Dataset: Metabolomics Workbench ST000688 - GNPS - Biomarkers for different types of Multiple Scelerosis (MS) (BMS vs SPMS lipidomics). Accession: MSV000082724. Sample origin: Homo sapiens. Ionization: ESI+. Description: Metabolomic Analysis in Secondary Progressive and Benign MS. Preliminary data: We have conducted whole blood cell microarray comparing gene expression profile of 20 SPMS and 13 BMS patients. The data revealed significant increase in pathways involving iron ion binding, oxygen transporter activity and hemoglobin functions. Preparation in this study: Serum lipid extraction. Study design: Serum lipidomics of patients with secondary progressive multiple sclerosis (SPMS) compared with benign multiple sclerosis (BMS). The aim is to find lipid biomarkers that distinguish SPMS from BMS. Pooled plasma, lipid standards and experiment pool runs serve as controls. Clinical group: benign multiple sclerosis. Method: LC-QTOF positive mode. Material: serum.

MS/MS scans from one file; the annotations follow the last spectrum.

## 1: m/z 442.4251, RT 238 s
{"ms2": [[442.4244, 100, "C27H56NO3+ precursor"], [425.3633, 9], [425.3101, 3], [407.3871, 10, "C27H51O2+ loss of H2O + NH3"], [407.3502, 5], [393.3373, 5], [389.3774, 3, "C27H49O+ loss of 2 H2O + NH3"], [382.3476, 2], [375.3279, 5], [303.2897, 2], [300.2515, 4, "C17H34NO3+"], [272.2585, 13, "C16H34NO2+"], [270.2412, 60, "C16H32NO2+"], [256.2630, 7, "C16H34NO+"], [254.2494, 3, "C16H32NO+"], [242.2458, 16, "C15H32NO+"], [212.2363, 2], [146.0791, 2], [116.0700, 3, "C5H10NO2+"], [88.1126, 5, "C5H14N+"], [88.0764, 4, "C4H10NO+"], [73.0306, 2]]}
## 2: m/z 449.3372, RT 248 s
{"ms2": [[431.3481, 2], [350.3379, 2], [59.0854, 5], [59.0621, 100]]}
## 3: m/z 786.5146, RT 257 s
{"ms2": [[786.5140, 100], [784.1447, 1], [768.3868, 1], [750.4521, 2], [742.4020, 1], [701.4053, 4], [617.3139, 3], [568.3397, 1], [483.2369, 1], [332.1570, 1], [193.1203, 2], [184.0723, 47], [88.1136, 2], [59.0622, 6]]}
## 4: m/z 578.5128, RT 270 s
{"ms2": [[578.5122, 46, "C36H68NO4+ precursor"], [561.4863, 100, "C36H65O4+ loss of NH3"], [543.4748, 28, "C36H63O3+ loss of H2O + NH3"], [525.4666, 9, "C36H61O2+ loss of 2 H2O + NH3"], [463.3767, 2], [449.3600, 2], [301.1411, 2], [281.2484, 2], [280.2357, 3], [279.2305, 6, "C18H31O2+"], [263.2365, 4], [245.2258, 3]]}
## 5: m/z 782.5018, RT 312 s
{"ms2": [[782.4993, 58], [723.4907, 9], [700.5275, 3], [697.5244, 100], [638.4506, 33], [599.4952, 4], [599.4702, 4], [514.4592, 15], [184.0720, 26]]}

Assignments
1 (442.4251): Ion formula probably C27H56NO3+.
2 (449.3372): No confident match or formula.
3 (786.5146): No confident match or formula.
4 (578.5128): Ion formula probably C36H68NO4+. Class: Fatty Acyls. (p = 0.87)
5 (782.5018): Unassigned.
